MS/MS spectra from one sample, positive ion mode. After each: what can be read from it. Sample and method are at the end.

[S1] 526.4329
TALL, 30-100%	89.060, 133.086
MEDIUM, 5-30%	87.045 [C4H7O2+], 177.112
SHORT, 0-5%	198.775, 277.011, 327.198, 332.021
ID: Likely formula C27H56O8 ([M+NH4]+, ion C27H60NO8+). Likely class: Organooxygen compounds. (p = 0.97). Retention time: 12.3 min.
Ranked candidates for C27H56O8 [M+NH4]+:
CCCCCCCCCCCCCOCCOCCOCCOCCOCCOCCOCCO (0.19)
CCCCCCCCCCCC(C)OCCOCCOCCOCCOCCOCCOCCO (in silico) (0.10)
none of these (0.71)

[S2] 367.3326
TALL, 30-100%	74.097 [C4H12N+]
MEDIUM, 5-30%	57.071 [C4H9+], 218.975
SHORT, 0-5%	206.106, 275.950, 277.217
ID: Composition C22H43N2O2+; not identified further. (p = 0.92). Retention time: 11.4 min.

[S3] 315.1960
TALL, 30-100%	187.112 [C13H15O+], 315.196 [C20H27O3+ (precursor)]
MEDIUM, 5-30%	147.081 [C10H11O+], 199.113 [C14H15O+], 213.128 [C15H17O+], 227.142, 269.189
SHORT, 0-5%	69.017, 70.918, 131.086 [C10H11+], 145.066 [C10H9O+], 157.064, 171.081 [C12H11O+], 209.133 [C16H17+]
ID: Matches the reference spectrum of 1,4a-dimethyl-9-oxo-7-propan-2-yl-3,4,10,10a-tetrahydro-2H-phenanthrene-1-carboxylic acid. Formula C20H26O3, ion [M+H]+, structure CC(C)c1ccc2c(c1)C(=O)CC1C(C)(C(=O)O)CCCC21C. Belongs to Lipids and lipid-like molecules / Prenol lipids. Retention time: 11.5 min.

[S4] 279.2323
TALL, 30-100%	67.055 [C5H7+], 69.071 [C5H9+], 81.071 [C6H9+], 93.071 [C7H9+], 95.086 [C7H11+], 109.102 [C8H13+]
MEDIUM, 5-30%	55.019 [C3H3O+], 55.055 [C4H7+], 57.071 [C4H9+], 71.086 [C5H11+], 79.055 [C6H7+], 83.050 [C5H7O+], 83.086 [C6H11+], 105.070 [C8H9+], 107.086 [C8H11+], 119.086 [C9H11+], 121.101 [C9H13+], 123.117 [C9H15+], 135.117 [C10H15+], 137.132 [C10H17+], 141.128 [C9H17O+], 147.117 [C11H15+], 149.023, 149.096 [C10H13O+], 151.149 [C11H19+], 153.127, 155.823, 279.231 [C18H31O2+ (precursor)]
ID: Composition C18H31O2+; not identified further. Likely class: Fatty Acyls. (p = 1.00). Retention time: 11.6 min.

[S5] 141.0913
TALL, 30-100%	55.055 [C4H7+], 69.034 [C4H5O+]
MEDIUM, 5-30%	59.050 [C3H7O+], 87.045 [C4H7O2+]
SHORT, 0-5%	53.039, 95.086 [C7H11+], 112.966, 116.973, 141.092 [C8H13O2+ (precursor)]
ID: Composition C8H13O2+; not identified further. (p = 1.00). Retention time: 11.2 min.

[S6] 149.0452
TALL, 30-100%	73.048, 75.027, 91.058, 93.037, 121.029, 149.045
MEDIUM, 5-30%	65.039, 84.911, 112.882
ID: Unknown. Retention time: 11.6 min.

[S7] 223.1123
TALL, 30-100%	145.065 [C10H9O+]
MEDIUM, 5-30%	105.034 [C7H5O+], 117.071 [C9H9+], 205.102 [C16H13+], 223.113 [C16H15O+ (precursor)]
SHORT, 0-5%	58.922, 64.008, 91.058, 143.907, 155.060, 202.770, 207.034
ID: Likely formula C16H14O ([M+H]+, ion C16H15O+). (p = 0.95). Retention time: 11.3 min.
Ranked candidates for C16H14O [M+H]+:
4-phenyl-3,4-dihydro-2H-naphthalen-1-one, O=C1CCC(c2ccccc2)c2ccccc21 (0.09)
Dypnone, CC(=CC(=O)c1ccccc1)c1ccccc1 (0.07)
none of these (0.84)

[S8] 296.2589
TALL, 30-100%	57.071 [C4H9+], 67.055 [C5H7+], 71.086 [C5H11+], 81.071 [C6H9+], 95.086 [C7H11+], 127.112 [C8H15O+], 141.128 [C9H17O+], 279.232 [C18H31O2+]
MEDIUM, 5-30%	55.019 [C3H3O+], 55.055 [C4H7+], 69.071 [C5H9+], 71.050 [C4H7O+], 79.055 [C6H7+], 83.086 [C6H11+], 93.071 [C7H9+], 97.065 [C6H9O+], 97.102 [C7H13+], 107.086 [C8H11+], 109.102 [C8H13+], 119.086 [C9H11+], 121.102 [C9H13+], 123.081 [C8H11O+], 123.117 [C9H15+], 135.117 [C10H15+], 137.096 [C9H13O+], 137.132, 139.112 [C9H15O+], 149.132 [C11H17+], 153.128 [C10H17O+], 169.123 [C10H17O2+], 183.138 [C11H19O2+], 220.036, 233.226, 243.211 [C18H27+], 251.237, 261.221
ID: Composition C18H34NO2+; not identified further. (p = 1.00). Retention time: 11.6 min.

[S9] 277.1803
TALL, 30-100%	235.170 [C15H23O2+], 277.181 [C17H25O3+ (precursor)]
MEDIUM, 5-30%	57.071 [C4H9+], 67.055 [C5H7+], 93.070 [C7H9+], 179.107 [C11H15O2+], 223.770
SHORT, 0-5%	69.070, 81.070, 87.058, 107.086, 121.102, 179.091, 219.139, 246.058
ID: Composition C17H25O3+; not identified further. (p = 0.99). Retention time: 11.8 min.

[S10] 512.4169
TALL, 30-100%	57.071 [C4H9+], 89.060 [C4H9O2+], 133.086 [C6H13O3+]
MEDIUM, 5-30%	70.961, 71.086 [C5H11+], 85.102 [C6H13+], 145.960, 177.112 [C8H17O4+], 221.826, 303.343
ID: Likely formula C26H54O8 ([M+NH4]+, ion C26H58NO8+). Likely class: Organooxygen compounds. (p = 0.95). Retention time: 12.1 min.
Ranked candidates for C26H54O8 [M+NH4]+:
Dodecylheptaglycol, CCCCCCCCCCCCOCCOCCOCCOCCOCCOCCOCCO (0.53)
none of these (0.47)

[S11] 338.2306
TALL, 30-100%	116.071 [C5H10NO2+], 338.230 [C17H33NNaO4+ (precursor)]
MEDIUM, 5-30%	138.053 [C5H9NNaO2+], 218.772
SHORT, 0-5%	50.985 [CNaO+], 74.097 [C4H12N+]
ID: Likely formula C17H33NO4 ([M+Na]+, ion C17H33NNaO4+). Likely class: Fatty Acyls. Another ion of the same compound would help confirm this. (p = 0.92). Retention time: 11.6 min.

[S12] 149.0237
TALL, 30-100%	121.029 [C7H5O2+], 149.024 [C8H5O3+ (precursor)]
MEDIUM, 5-30%	65.039 [C5H5+], 91.058, 93.070, 121.040
SHORT, 0-5%	60.064, 73.048, 75.027, 93.035 [C6H5O+], 93.037, 123.026
ID: Composition C8H5O3+; not identified further. (p = 1.00). Retention time: 12.0 min.

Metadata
Mass spectrometer: Q Exactive HF
Treatment: CutA protein flow injection
Medium: BG11
Run type: medium control
Extract: 80% methanol
Project: Native metabolomics of E.coli CutA with cell extracts of E.coli and S.elongatus WT and deltaCutA
